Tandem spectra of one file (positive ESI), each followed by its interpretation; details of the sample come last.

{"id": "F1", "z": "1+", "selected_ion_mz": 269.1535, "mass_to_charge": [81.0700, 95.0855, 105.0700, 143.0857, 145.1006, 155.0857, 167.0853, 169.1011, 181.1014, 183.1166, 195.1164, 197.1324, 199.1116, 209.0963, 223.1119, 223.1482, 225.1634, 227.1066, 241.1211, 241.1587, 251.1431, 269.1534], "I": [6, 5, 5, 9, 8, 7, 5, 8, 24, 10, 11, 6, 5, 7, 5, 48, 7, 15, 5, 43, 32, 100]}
Ion formula C18H21O2+; adduct and structure open. Estimated probability 1.00. Retention 3.8 min.
Assigned peaks: 269.1534: C18H21O2+ (precursor); 251.1431: C18H19O+ (H2O lost); 241.1587: C17H21O+ (CO lost); 227.1066: C15H15O2+ (C3H6 lost); 225.1634: C17H21+ (CO2 lost); 223.1482: C17H19+ (CH2O2 lost); 223.1119: C16H15O+ (C2H6O lost); 209.0963: C15H13O+ (C3H8O lost); 199.1116: C14H15O+ (C4H6O lost); 197.1324: C15H17+ (C3H4O2 lost); 195.1164: C15H15+ (C3H6O2 lost); 183.1166: C14H15+ (C4H6O2 lost); 181.1014: C14H13+ (C4H8O2 lost); 169.1011: C13H13+; 167.0853: C13H11+; 155.0857: C12H11+; 143.0857: C11H11+; 105.0700: C8H9+; 95.0855: C7H11+; 81.0700: C6H9+

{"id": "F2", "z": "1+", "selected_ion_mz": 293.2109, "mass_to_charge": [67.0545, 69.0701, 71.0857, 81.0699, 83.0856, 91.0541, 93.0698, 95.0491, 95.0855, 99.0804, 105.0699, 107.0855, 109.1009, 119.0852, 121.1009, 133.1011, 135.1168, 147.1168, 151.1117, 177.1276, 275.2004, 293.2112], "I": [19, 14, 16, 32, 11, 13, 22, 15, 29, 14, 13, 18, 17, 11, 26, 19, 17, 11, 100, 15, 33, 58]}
Ion formula C18H29O3+; adduct and structure open. Class: Fatty Acyls. Estimated probability 1.00. Retention 3.8 min.
Assigned peaks: 293.2112: C18H29O3+ (precursor); 275.2004: C18H27O2+ (H2O lost); 177.1276: C12H17O+; 151.1117: C10H15O+; 119.0852: C9H11+; 109.1009: C8H13+; 107.0855: C8H11+; 105.0699: C8H9+; 99.0804: C6H11O+; 95.0855: C7H11+; 95.0491: C6H7O+; 93.0698: C7H9+; 91.0541: C7H7+; 83.0856: C6H11+; 81.0699: C6H9+; 71.0857: C5H11+; 69.0701: C5H9+; 67.0545: C5H7+

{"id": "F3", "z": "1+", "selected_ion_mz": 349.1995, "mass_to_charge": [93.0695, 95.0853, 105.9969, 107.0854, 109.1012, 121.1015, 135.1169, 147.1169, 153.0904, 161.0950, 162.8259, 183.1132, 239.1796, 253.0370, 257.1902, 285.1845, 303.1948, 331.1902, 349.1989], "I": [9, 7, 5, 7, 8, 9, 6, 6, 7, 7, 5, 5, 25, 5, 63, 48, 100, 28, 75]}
Likely formula C20H28O5 ([M+H]+, ion C20H29O5+). Estimated probability 0.95. Retention 3.9 min.
Chance of each structure for C20H28O5 [M+H]+: 14% Gibberellin A53, C=C1CC23CC1(O)CCC2C1(C)CCCC(C)(C(=O)O)C1C3C(=O)O; 9% C=C1C(=O)OC23CCC4C(C)(C(=O)O)CCCC4(C)C2CCC1(O)C3; 77% not listed
Assigned peaks: 349.1989: C20H29O5+ (precursor); 331.1902: C20H27O4+ (H2O lost); 303.1948: C19H27O3+ (CH2O2 lost); 285.1845: C19H25O2+ (CH2O2 + H2O lost); 257.1902: C18H25O+ (C2H4O4 lost); 239.1796: C18H23+; 153.0904: C9H13O2+; 109.1012: C8H13+; 107.0854: C8H11+; 95.0853: C7H11+; 93.0695: C7H9+

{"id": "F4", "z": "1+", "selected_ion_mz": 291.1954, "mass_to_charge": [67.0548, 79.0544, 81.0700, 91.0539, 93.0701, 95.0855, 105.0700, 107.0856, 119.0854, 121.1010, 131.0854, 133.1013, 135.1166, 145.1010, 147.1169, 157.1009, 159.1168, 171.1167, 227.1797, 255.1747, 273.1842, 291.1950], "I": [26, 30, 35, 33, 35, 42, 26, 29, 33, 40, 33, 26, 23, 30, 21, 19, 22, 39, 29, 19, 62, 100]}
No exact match. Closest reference: FA 18:2;O3 ([M+H-2H2O]+ 293.2111), shifted by -2.0157 (-H2). Ion formula C18H27O3+. The scaffold is a hypothesis. Retention 3.9 min.
Assigned peaks: 291.1950: C18H27O3+ (precursor); 273.1842: C18H25O2+ (H2O lost); 255.1747: C18H23O+ (2 H2O lost); 227.1797: C17H23+ (CH2O2 + H2O lost); 171.1167: C13H15+; 159.1168: C12H15+; 157.1009: C12H13+; 131.0854: C10H11+; 119.0854: C9H11+; 107.0856: C8H11+; 105.0700: C8H9+; 95.0855: C7H11+; 93.0701: C7H9+; 91.0539: C7H7+; 81.0700: C6H9+; 79.0544: C6H7+; 67.0548: C5H7+

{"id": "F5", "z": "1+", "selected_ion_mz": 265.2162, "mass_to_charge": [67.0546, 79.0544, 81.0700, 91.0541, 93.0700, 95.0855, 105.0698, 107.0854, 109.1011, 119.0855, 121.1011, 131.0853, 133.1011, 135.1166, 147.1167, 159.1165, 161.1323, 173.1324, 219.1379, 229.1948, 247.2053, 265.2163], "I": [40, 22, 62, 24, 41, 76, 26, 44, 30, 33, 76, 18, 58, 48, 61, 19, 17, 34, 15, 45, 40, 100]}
Ion formula C17H29O2+; adduct and structure open. Estimated probability 0.99. Retention 4.0 min.
Assigned peaks: 265.2163: C17H29O2+ (precursor); 247.2053: C17H27O+ (H2O lost); 229.1948: C17H25+ (2 H2O lost); 161.1323: C12H17+; 131.0853: C10H11+; 119.0855: C9H11+; 109.1011: C8H13+; 107.0854: C8H11+; 105.0698: C8H9+; 95.0855: C7H11+; 93.0700: C7H9+; 91.0541: C7H7+; 81.0700: C6H9+; 79.0544: C6H7+; 67.0546: C5H7+

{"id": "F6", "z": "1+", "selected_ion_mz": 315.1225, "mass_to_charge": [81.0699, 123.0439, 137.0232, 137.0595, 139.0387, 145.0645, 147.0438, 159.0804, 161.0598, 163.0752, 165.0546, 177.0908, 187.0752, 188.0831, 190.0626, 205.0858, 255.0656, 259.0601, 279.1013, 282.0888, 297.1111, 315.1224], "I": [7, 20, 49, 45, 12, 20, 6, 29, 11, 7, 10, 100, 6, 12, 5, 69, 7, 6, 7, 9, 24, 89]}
Likely formula C18H18O5 ([M+H]+, ion C18H19O5+). Estimated probability 0.82. Retention 4.0 min.
Chance of each structure for C18H18O5 [M+H]+: 33% CC1=C(C)C(c2ccc(O)c(O)c2)OC1c1ccc(O)c(O)c1; 67% not listed
Assigned peaks: 315.1224: C18H19O5+ (precursor); 297.1111: C18H17O4+ (H2O lost); 279.1013: C18H15O3+ (2 H2O lost); 259.0601: C14H11O5+ (C4H8 lost); 255.0656: C15H11O4+ (C3H8O lost); 205.0858: C12H13O3+; 188.0831: C12H12O2+•; 187.0752: C12H11O2+; 177.0908: C11H13O2+; 165.0546: C9H9O3+; 163.0752: C10H11O2+; 161.0598: C10H9O2+; 159.0804: C11H11O+; 147.0438: C9H7O2+; 145.0645: C10H9O+; 139.0387: C7H7O3+; 137.0595: C8H9O2+; 137.0232: C7H5O3+; 123.0439: C7H7O2+; 81.0699: C6H9+

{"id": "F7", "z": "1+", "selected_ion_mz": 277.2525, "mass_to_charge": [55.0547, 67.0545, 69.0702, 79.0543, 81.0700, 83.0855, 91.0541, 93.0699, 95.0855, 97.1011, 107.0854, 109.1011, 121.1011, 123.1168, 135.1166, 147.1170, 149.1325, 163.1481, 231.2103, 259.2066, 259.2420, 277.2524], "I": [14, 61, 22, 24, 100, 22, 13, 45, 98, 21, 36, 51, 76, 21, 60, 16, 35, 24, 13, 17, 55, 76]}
Ion formula C19H33O+; adduct and structure open. Estimated probability 1.00. Retention 4.0 min.
Assigned peaks: 277.2524: C19H33O+ (precursor); 259.2420: C19H31+ (H2O lost); 231.2103: C17H27+ (C2H6O lost); 163.1481: C12H19+; 149.1325: C11H17+; 123.1168: C9H15+; 109.1011: C8H13+; 107.0854: C8H11+; 97.1011: C7H13+; 95.0855: C7H11+; 93.0699: C7H9+; 91.0541: C7H7+; 83.0855: C6H11+; 81.0700: C6H9+; 79.0543: C6H7+; 69.0702: C5H9+; 67.0545: C5H7+; 55.0547: C4H7+

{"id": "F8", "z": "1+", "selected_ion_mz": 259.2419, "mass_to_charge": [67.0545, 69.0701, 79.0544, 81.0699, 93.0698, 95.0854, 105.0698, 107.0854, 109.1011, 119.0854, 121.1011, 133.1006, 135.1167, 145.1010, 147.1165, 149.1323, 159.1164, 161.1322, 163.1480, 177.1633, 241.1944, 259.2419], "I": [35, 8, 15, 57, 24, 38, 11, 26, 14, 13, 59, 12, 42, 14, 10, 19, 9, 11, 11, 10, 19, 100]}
Ion formula C19H31+; adduct and structure open. Estimated probability 1.00. Retention 4.1 min.
Assigned peaks: 259.2419: C19H31+ (precursor); 177.1633: C13H21+ (C6H10 lost); 163.1480: C12H19+ (C7H12 lost); 161.1322: C12H17+ (C7H14 lost); 159.1164: C12H15+; 149.1323: C11H17+; 119.0854: C9H11+; 109.1011: C8H13+; 107.0854: C8H11+; 105.0698: C8H9+; 95.0854: C7H11+; 93.0698: C7H9+; 81.0699: C6H9+; 79.0544: C6H7+; 69.0701: C5H9+; 67.0545: C5H7+

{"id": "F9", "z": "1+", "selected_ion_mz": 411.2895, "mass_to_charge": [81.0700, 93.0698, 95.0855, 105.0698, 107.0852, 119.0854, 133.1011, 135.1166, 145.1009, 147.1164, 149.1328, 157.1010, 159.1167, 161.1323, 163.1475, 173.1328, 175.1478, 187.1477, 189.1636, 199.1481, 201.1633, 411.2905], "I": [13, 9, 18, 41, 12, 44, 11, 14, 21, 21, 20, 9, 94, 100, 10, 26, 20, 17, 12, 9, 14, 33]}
Best ion formula, uncertain: C27H39O3+. Estimated probability 0.76. Retention 4.1 min.
Assigned peaks: 411.2905: C27H39O3+ (precursor); 201.1633: C15H21+; 199.1481: C15H19+; 189.1636: C14H21+; 187.1477: C14H19+; 175.1478: C13H19+; 173.1328: C13H17+; 163.1475: C12H19+; 161.1323: C12H17+; 159.1167: C12H15+; 157.1010: C12H13+; 149.1328: C11H17+; 119.0854: C9H11+; 107.0852: C8H11+; 105.0698: C8H9+; 95.0855: C7H11+; 93.0698: C7H9+; 81.0700: C6H9+

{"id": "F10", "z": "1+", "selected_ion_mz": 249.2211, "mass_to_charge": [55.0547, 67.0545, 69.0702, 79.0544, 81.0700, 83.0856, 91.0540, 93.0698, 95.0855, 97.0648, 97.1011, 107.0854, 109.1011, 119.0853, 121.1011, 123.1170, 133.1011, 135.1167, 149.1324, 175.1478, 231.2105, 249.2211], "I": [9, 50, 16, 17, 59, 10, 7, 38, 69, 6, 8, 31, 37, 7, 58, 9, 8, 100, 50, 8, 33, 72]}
Ion formula C17H29O+; adduct and structure open. Estimated probability 1.00. Retention 4.1 min.
Assigned peaks: 249.2211: C17H29O+ (precursor); 231.2105: C17H27+ (H2O lost); 175.1478: C13H19+ (C4H10O lost); 149.1324: C11H17+; 123.1170: C9H15+; 119.0853: C9H11+; 109.1011: C8H13+; 107.0854: C8H11+; 97.1011: C7H13+; 97.0648: C6H9O+; 95.0855: C7H11+; 93.0698: C7H9+; 91.0540: C7H7+; 83.0856: C6H11+; 81.0700: C6H9+; 79.0544: C6H7+; 69.0702: C5H9+; 67.0545: C5H7+; 55.0547: C4H7+

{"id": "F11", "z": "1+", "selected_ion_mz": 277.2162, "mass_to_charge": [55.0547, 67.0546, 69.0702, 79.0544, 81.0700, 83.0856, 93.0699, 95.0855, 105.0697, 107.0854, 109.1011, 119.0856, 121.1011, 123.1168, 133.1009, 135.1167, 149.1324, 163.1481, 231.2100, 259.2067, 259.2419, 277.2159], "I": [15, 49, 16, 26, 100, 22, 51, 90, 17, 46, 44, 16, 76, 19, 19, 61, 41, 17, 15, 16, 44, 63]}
Ion formula C18H29O2+; adduct and structure open. Estimated probability 1.00. Retention 4.1 min.
Assigned peaks: 277.2159: C18H29O2+ (precursor); 231.2100: C17H27+ (CH2O2 lost); 163.1481: C12H19+; 149.1324: C11H17+; 123.1168: C9H15+; 119.0856: C9H11+; 109.1011: C8H13+; 107.0854: C8H11+; 105.0697: C8H9+; 95.0855: C7H11+; 93.0699: C7H9+; 83.0856: C6H11+; 81.0700: C6H9+; 79.0544: C6H7+; 69.0702: C5H9+; 67.0546: C5H7+; 55.0547: C4H7+

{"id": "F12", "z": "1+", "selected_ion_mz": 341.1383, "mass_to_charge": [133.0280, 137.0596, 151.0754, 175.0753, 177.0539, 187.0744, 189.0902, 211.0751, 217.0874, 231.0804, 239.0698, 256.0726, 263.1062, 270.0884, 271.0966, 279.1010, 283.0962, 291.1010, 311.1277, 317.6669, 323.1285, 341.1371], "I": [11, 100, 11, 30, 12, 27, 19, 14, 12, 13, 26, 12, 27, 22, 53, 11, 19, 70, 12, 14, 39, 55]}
Ion formula C20H21O5+; adduct and structure open. Estimated probability 1.00. Retention 4.1 min.
Assigned peaks: 341.1371: C20H21O5+ (precursor); 323.1285: C20H19O4+ (H2O lost); 311.1277: C19H19O4+ (CH2O lost); 291.1010: C19H15O3+ (CH6O2 lost); 283.0962: C17H15O4+ (C3H6O lost); 279.1010: C18H15O3+ (C2H6O2 lost); 271.0966: C16H15O4+ (C4H6O lost); 270.0884: C16H14O4+•; 263.1062: C18H15O2+ (C2H6O3 lost); 256.0726: C15H12O4+•; 239.0698: C15H11O3+; 231.0804: C17H11O+; 211.0751: C14H11O2+; 189.0902: C12H13O2+; 187.0744: C12H11O2+; 177.0539: C10H9O3+; 175.0753: C11H11O2+; 151.0754: C9H11O2+; 137.0596: C8H9O2+; 133.0280: C8H5O2+

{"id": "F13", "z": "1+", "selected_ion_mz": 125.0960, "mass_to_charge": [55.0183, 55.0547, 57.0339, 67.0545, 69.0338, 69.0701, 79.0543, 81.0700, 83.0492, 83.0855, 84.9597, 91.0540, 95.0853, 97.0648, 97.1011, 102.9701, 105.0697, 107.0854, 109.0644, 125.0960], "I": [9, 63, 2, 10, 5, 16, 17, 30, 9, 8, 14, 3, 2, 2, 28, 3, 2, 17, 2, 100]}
Ion formula C8H13O+; adduct and structure open. Estimated probability 1.00. Retention 4.1 min.
Assigned peaks: 125.0960: C8H13O+ (precursor); 107.0854: C8H11+ (H2O lost); 97.1011: C7H13+ (CO lost); 91.0540: C7H7+ (CH6O lost); 83.0855: C6H11+ (C2H2O lost); 83.0492: C5H7O+ (C3H6 lost); 81.0700: C6H9+ (C2H4O lost); 79.0543: C6H7+ (C2H6O lost); 69.0701: C5H9+ (C3H4O lost); 69.0338: C4H5O+ (C4H8 lost); 67.0545: C5H7+ (C3H6O lost); 55.0547: C4H7+ (C4H6O lost); 55.0183: C3H3O+ (C5H10 lost)

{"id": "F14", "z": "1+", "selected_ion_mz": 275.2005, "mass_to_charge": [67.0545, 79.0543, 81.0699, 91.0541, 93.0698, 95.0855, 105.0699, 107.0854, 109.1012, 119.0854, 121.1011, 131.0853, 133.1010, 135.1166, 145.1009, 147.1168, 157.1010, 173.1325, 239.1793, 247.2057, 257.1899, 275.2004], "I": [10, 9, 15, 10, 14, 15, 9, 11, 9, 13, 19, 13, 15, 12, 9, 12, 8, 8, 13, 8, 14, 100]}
Ion formula C18H27O2+; adduct and structure open. Possibly formed in the source. Estimated probability 1.00. Retention 4.1 min.
Assigned peaks: 275.2004: C18H27O2+ (precursor); 257.1899: C18H25O+ (H2O lost); 247.2057: C17H27O+ (CO lost); 239.1793: C18H23+ (2 H2O lost); 173.1325: C13H17+; 157.1010: C12H13+; 131.0853: C10H11+; 119.0854: C9H11+; 109.1012: C8H13+; 107.0854: C8H11+; 105.0699: C8H9+; 95.0855: C7H11+; 93.0698: C7H9+; 91.0541: C7H7+; 81.0699: C6H9+; 79.0543: C6H7+; 67.0545: C5H7+

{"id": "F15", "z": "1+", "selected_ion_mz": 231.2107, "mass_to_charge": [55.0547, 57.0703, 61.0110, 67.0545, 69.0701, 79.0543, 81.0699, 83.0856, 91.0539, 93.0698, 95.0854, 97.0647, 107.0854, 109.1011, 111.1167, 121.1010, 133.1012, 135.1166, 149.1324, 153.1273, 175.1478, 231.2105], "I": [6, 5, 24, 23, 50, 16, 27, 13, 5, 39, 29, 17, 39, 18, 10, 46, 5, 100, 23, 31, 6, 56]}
Ion formula C17H27+; adduct and structure open. Estimated probability 0.93. Retention 4.1 min.
Assigned peaks: 231.2105: C17H27+ (precursor); 175.1478: C13H19+ (C4H8 lost); 149.1324: C11H17+ (C6H10 lost); 111.1167: C8H15+; 109.1011: C8H13+; 107.0854: C8H11+; 95.0854: C7H11+; 93.0698: C7H9+; 91.0539: C7H7+; 83.0856: C6H11+; 81.0699: C6H9+; 79.0543: C6H7+; 69.0701: C5H9+; 67.0545: C5H7+; 57.0703: C4H9+; 55.0547: C4H7+

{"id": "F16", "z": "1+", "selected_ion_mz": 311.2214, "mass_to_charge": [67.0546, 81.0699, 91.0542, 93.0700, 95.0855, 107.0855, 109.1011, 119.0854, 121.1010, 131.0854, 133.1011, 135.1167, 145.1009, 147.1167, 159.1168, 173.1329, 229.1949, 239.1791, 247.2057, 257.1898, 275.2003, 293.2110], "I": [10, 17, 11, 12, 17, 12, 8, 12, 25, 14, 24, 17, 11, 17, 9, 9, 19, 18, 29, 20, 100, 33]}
Ion formula C18H31O4+; adduct and structure open. Class: Fatty Acyls. Estimated probability 1.00. Retention 4.1 min.
Assigned peaks: 293.2110: C18H29O3+ (H2O lost); 275.2003: C18H27O2+ (2 H2O lost); 257.1898: C18H25O+ (3 H2O lost); 247.2057: C17H27O+ (CH2O2 + H2O lost); 239.1791: C18H23+ (H8O4 lost); 229.1949: C17H25+ (CH6O4 lost); 159.1168: C12H15+; 131.0854: C10H11+; 119.0854: C9H11+; 109.1011: C8H13+; 107.0855: C8H11+; 95.0855: C7H11+; 93.0700: C7H9+; 91.0542: C7H7+; 81.0699: C6H9+; 67.0546: C5H7+

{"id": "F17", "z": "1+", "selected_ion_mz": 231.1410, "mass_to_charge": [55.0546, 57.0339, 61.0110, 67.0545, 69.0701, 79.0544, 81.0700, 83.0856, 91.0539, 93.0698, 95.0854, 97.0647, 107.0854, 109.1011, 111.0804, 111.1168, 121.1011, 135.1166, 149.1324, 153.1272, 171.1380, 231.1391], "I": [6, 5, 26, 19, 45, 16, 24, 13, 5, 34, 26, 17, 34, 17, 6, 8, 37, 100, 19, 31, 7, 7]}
Ion formula C12H23O2S+; adduct and structure open. Estimated probability 0.99. Retention 4.2 min.
Assigned peaks: 231.1391: C12H23O2S+ (precursor); 171.1380: C10H19O2+ (C2H4S lost); 153.1272: C10H17O+ (C2H6OS lost); 149.1324: C11H17+ (CH6O2S lost); 111.1168: C8H15+; 111.0804: C7H11O+; 109.1011: C8H13+; 107.0854: C8H11+; 97.0647: C6H9O+; 95.0854: C7H11+; 93.0698: C7H9+; 91.0539: C7H7+; 83.0856: C6H11+; 81.0700: C6H9+; 79.0544: C6H7+; 69.0701: C5H9+; 67.0545: C5H7+; 61.0110: C2H5S+; 57.0339: C3H5O+; 55.0546: C4H7+

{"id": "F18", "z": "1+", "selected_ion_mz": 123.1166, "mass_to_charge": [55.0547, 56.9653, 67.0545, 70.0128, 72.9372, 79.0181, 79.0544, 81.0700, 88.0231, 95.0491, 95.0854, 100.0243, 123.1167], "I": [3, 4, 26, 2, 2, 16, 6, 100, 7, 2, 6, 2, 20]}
Ion formula C9H15+; adduct and structure open. Estimated probability 1.00. Retention 4.2 min.
Assigned peaks: 123.1167: C9H15+ (precursor); 95.0854: C7H11+ (C2H4 lost); 81.0700: C6H9+ (C3H6 lost); 79.0544: C6H7+ (C3H8 lost); 67.0545: C5H7+ (C4H8 lost)

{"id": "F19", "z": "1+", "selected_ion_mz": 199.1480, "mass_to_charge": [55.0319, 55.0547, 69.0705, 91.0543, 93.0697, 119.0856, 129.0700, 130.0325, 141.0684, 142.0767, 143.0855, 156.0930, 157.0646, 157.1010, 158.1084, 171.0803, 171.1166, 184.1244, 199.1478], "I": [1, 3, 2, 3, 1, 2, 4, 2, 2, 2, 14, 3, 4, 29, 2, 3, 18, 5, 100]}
Ion formula C15H19+; adduct and structure open. Estimated probability 1.00. Retention 4.2 min.
Assigned peaks: 199.1478: C15H19+ (precursor); 184.1244: C14H16+•; 171.1166: C13H15+ (C2H4 lost); 157.1010: C12H13+ (C3H6 lost); 143.0855: C11H11+ (C4H8 lost); 129.0700: C10H9+ (C5H10 lost); 119.0856: C9H11+ (C6H8 lost); 93.0697: C7H9+; 91.0543: C7H7+; 69.0705: C5H9+; 55.0547: C4H7+

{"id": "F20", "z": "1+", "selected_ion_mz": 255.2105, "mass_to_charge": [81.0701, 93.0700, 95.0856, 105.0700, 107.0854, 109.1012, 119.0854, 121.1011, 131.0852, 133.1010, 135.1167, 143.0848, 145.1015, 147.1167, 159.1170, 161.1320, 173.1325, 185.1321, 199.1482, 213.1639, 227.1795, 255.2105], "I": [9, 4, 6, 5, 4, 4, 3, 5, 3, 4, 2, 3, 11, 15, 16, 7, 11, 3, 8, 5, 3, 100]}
Ion formula C19H27+; adduct and structure open. Class: Steroids and steroid derivatives. Estimated probability 1.00. Retention 4.3 min.
Assigned peaks: 255.2105: C19H27+ (precursor); 227.1795: C17H23+ (C2H4 lost); 213.1639: C16H21+ (C3H6 lost); 199.1482: C15H19+ (C4H8 lost); 185.1321: C14H17+ (C5H10 lost); 173.1325: C13H17+ (C6H10 lost); 161.1320: C12H17+ (C7H10 lost); 159.1170: C12H15+ (C7H12 lost); 143.0848: C11H11+; 131.0852: C10H11+; 119.0854: C9H11+; 109.1012: C8H13+; 107.0854: C8H11+; 105.0700: C8H9+; 95.0856: C7H11+; 93.0700: C7H9+; 81.0701: C6H9+

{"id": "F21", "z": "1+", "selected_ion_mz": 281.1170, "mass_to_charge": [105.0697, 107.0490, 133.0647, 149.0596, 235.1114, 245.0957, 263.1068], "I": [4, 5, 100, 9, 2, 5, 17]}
Ion formula C18H17O3+; adduct and structure open. Estimated probability 0.98. Retention 4.3 min.
Chance of each structure for C18H18O4 [M+H-H2O]+: 30% Enterolactone, O=C1OCC(Cc2cccc(O)c2)C1Cc1cccc(O)c1; 70% not listed
Assigned peaks: 263.1068: C18H15O2+ (H2O lost); 245.0957: C18H13O+ (2 H2O lost); 149.0596: C9H9O2+; 133.0647: C9H9O+; 107.0490: C7H7O+

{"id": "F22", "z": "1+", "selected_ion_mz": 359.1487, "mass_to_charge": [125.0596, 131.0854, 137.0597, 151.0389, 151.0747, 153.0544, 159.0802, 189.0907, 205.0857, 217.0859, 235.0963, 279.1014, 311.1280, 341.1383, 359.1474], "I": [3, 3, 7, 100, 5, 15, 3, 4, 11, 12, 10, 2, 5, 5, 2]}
Likely formula C20H22O6 ([M+H]+, ion C20H23O6+). Estimated probability 0.85. Retention 4.3 min.
Chance of each structure for C20H22O6 [M+H]+: 21% COc1cc(C(=O)C(C)C(C)C(=O)c2ccc(O)c(OC)c2)ccc1O; 14% COc1cc(C(=O)C2COC(c3ccc(O)c(OC)c3)C2C)ccc1O; 65% not listed
Assigned peaks: 359.1474: C20H23O6+ (precursor); 341.1383: C20H21O5+ (H2O lost); 311.1280: C19H19O4+ (CH4O2 lost); 235.0963: C13H15O4+; 217.0859: C13H13O3+; 205.0857: C12H13O3+; 153.0544: C8H9O3+; 151.0747: C9H11O2+; 151.0389: C8H7O3+; 137.0597: C8H9O2+

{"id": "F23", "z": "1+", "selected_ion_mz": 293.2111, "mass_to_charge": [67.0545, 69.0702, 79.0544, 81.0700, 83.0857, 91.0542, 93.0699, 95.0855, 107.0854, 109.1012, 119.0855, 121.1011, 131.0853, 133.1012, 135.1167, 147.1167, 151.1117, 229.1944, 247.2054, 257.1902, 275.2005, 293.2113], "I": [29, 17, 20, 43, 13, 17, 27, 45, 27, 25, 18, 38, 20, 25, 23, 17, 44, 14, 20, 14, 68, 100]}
Ion formula C18H29O3+; adduct and structure open. Class: Fatty Acyls. Estimated probability 1.00. Retention 4.3 min.
Assigned peaks: 293.2113: C18H29O3+ (precursor); 275.2005: C18H27O2+ (H2O lost); 257.1902: C18H25O+ (2 H2O lost); 247.2054: C17H27O+ (CH2O2 lost); 229.1944: C17H25+ (CH2O2 + H2O lost); 151.1117: C10H15O+; 131.0853: C10H11+; 119.0855: C9H11+; 109.1012: C8H13+; 107.0854: C8H11+; 95.0855: C7H11+; 93.0699: C7H9+; 91.0542: C7H7+; 83.0857: C6H11+; 81.0700: C6H9+; 79.0544: C6H7+; 69.0702: C5H9+; 67.0545: C5H7+

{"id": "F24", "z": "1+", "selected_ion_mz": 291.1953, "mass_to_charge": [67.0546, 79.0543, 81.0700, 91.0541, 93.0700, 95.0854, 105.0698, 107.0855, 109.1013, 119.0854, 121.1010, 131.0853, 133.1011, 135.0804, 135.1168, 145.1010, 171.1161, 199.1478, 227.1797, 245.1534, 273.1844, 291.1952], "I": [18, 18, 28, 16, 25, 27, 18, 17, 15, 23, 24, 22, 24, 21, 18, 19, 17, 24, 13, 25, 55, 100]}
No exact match. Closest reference: FA 18:2;O3 ([M+H-2H2O]+ 293.2111), shifted by -2.0157 (-H2). That gives C18H27O3+. The formula is firmer than the structure. Retention 4.3 min.
Assigned peaks: 291.1952: C18H27O3+ (precursor); 273.1844: C18H25O2+ (H2O lost); 227.1797: C17H23+ (CH2O2 + H2O lost); 171.1161: C13H15+; 135.0804: C9H11O+; 131.0853: C10H11+; 119.0854: C9H11+; 109.1013: C8H13+; 107.0855: C8H11+; 105.0698: C8H9+; 95.0854: C7H11+; 93.0700: C7H9+; 91.0541: C7H7+; 81.0700: C6H9+; 79.0543: C6H7+; 67.0546: C5H7+

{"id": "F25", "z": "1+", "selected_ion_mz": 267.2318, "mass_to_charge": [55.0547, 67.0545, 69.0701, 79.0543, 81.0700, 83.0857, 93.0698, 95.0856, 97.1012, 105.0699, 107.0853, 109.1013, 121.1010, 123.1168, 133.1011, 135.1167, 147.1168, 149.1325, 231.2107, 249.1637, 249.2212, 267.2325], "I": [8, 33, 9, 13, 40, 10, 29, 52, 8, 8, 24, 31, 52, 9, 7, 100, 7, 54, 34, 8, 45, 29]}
Ion formula C17H31O2+; adduct and structure open. Estimated probability 1.00. Retention 4.3 min.
Assigned peaks: 267.2325: C17H31O2+ (precursor); 249.2212: C17H29O+ (H2O lost); 231.2107: C17H27+ (2 H2O lost); 149.1325: C11H17+; 123.1168: C9H15+; 109.1013: C8H13+; 107.0853: C8H11+; 105.0699: C8H9+; 97.1012: C7H13+; 95.0856: C7H11+; 93.0698: C7H9+; 83.0857: C6H11+; 81.0700: C6H9+; 79.0543: C6H7+; 69.0701: C5H9+; 67.0545: C5H7+; 55.0547: C4H7+

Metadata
Source given for the study: environmental samples
Acquired on: Q Exactive
Preparation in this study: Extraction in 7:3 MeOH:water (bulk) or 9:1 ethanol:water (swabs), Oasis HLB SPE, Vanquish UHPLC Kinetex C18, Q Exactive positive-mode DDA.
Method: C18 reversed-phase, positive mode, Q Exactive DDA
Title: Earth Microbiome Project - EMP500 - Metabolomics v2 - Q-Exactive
